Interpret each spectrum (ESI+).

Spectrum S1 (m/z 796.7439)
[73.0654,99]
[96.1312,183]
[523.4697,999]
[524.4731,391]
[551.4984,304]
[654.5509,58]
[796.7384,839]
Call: Lipid: TG 46:0 (C49H94O6, [M+NH4]+). tR 10.1 min.
Peaks:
- 73.0654 C4H9O+
- 523.4697 C33H63O4+
- 796.7384 C49H98NO6+ precursor

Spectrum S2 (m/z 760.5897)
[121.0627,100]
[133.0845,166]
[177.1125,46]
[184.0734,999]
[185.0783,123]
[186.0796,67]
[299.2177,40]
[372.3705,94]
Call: [M+H]+ of PC 34:1, C42H82NO8P (rule-based lipid annotation). tR 10.2 min.
Peaks:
- 184.0734 C5H15NO4P+

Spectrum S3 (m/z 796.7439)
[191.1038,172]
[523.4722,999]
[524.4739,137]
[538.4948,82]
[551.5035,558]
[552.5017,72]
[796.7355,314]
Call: Level 3: TG 46:0 | C49H94O6 | [M+NH4]+. tR 10.4 min.
Peaks:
- 523.4722 C33H63O4+
- 551.5035 C35H67O4+
- 552.5017 C34H66NO4+
- 796.7355 C49H98NO6+ precursor

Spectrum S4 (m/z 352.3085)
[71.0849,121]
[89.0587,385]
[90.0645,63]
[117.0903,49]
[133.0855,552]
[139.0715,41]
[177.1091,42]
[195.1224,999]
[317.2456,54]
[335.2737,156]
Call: C18H42NO5+; most likely C18H38O5 as [M+NH4]+. No structure assigned. Estimated probability 0.94. tR 10.5 min.
Peaks:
- 71.0849 C5H11+
- 117.0903 C6H13O2+
- 195.1224 C8H19O5+
Chance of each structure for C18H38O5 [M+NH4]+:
- 2-[2-[2-(2-decoxyethoxy)ethoxy]ethoxy]ethanol, CCCCCCCCCCOCCOCCOCCOCCO (19%)
- 2-[2-[2-[2-(8-methylnonoxy)ethoxy]ethoxy]ethoxy]ethanol, CC(C)CCCCCCCOCCOCCOCCOCCO (5%)
- none of these (76%)

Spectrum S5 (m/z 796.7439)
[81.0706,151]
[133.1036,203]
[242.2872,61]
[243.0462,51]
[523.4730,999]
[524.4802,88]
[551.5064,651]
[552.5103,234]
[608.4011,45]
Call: [M+NH4]+ of TG 46:0, C49H94O6 (rule-based lipid annotation). tR 10.6 min.
Peaks:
- 81.0706 C6H9+
- 523.4730 C33H63O4+
- 551.5064 C35H67O4+

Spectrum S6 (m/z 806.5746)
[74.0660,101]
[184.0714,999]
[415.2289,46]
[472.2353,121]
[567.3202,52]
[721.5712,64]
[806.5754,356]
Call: Fragments are those of a phosphatidylcholine. Mass fits PC 38:6, C46H80NO8P, as [M+H]+. tR 10.7 min.

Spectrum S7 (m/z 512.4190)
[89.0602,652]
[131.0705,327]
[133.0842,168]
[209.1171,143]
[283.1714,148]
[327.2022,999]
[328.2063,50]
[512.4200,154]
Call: C26H58NO8+; most likely C26H54O8 as [M+NH4]+. No structure assigned. Estimated probability 0.95. tR 10.9 min.
Peaks:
- 89.0602 C4H9O2+
- 131.0705 C6H11O3+
- 209.1171 C12H17O3+
- 327.2022 C14H31O8+
- 512.4200 C26H58NO8+ precursor
Chance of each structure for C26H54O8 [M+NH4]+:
- Dodecylheptaglycol, CCCCCCCCCCCCOCCOCCOCCOCCOCCOCCOCCO (39%)
- none of these (61%)

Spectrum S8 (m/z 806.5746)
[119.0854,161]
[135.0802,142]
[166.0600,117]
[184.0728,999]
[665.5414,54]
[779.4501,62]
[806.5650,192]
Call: Level 3: PC 38:6 | C46H80NO8P | [M+H]+. Only the total of carbons and double bonds is known. tR 11.0 min.
Peaks:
- 119.0854 C9H11+
- 135.0802 C9H11O+
- 184.0728 C5H15NO4P+
- 806.5650 C46H81NO8P+ precursor

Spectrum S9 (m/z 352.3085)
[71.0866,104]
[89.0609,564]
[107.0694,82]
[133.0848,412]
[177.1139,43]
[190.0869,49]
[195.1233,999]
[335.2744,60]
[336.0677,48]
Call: C18H42NO5+; most likely C18H38O5 as [M+NH4]+. No structure assigned. Likely class: Organooxygen compounds. Estimated probability 0.95. tR 11.1 min.
Peaks:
- 107.0694 C4H11O3+
- 195.1233 C8H19O5+
Chance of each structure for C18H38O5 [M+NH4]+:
- 2-[2-[2-(2-decoxyethoxy)ethoxy]ethoxy]ethanol, CCCCCCCCCCOCCOCCOCCOCCO (19%)
- 2-[2-[2-[2-(8-methylnonoxy)ethoxy]ethoxy]ethoxy]ethanol, CC(C)CCCCCCCOCCOCCOCCOCCO (5%)
- none of these (76%)

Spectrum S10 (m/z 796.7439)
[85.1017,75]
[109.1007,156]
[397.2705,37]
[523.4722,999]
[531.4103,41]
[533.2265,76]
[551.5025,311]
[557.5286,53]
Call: triacylglycerol; TG 46:0; C49H94O6; [M+NH4]+. tR 11.1 min.
Peaks:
- 85.1017 C6H13+
- 109.1007 C8H13+
- 523.4722 C33H63O4+
- 551.5025 C35H67O4+

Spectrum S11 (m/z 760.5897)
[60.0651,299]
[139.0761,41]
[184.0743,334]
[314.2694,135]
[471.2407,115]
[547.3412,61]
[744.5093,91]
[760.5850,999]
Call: [M+H]+ of PC 34:1, C42H82NO8P (rule-based lipid annotation). tR 11.1 min.
Peaks:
- 139.0761 C8H11O2+
- 314.2694 C18H36NO3+
- 547.3412 C28H52O8P+
- 760.5850 C42H83NO8P+ precursor

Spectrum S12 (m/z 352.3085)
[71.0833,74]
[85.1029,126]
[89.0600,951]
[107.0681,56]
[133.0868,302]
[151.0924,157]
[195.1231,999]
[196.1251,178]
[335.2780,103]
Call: C18H42NO5+; most likely C18H38O5 as [M+NH4]+. No structure assigned. Estimated probability 0.96. tR 11.4 min.
Peaks:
- 195.1231 C8H19O5+
- 335.2780 C18H39O5+
Chance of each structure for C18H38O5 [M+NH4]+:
- 2-[2-[2-(2-decoxyethoxy)ethoxy]ethoxy]ethanol, CCCCCCCCCCOCCOCCOCCOCCO (20%)
- 2-[2-[2-[2-(8-methylnonoxy)ethoxy]ethoxy]ethoxy]ethanol, CC(C)CCCCCCCOCCOCCOCCOCCO (5%)
- none of these (75%)

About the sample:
Acquired on: 6560 Q-TOF LC/MS
Study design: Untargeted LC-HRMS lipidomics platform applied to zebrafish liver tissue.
Preparation in this study: Lipid extraction of zebrafish liver; LC-MS/MS on an Agilent 6560 ion mobility Q-TOF, MS2 acquisition of pooled QC samples.
Run type: pooled QC
Study: Lipidomics of zebrafish liver tissues
Tags: lipidomics
MassIVE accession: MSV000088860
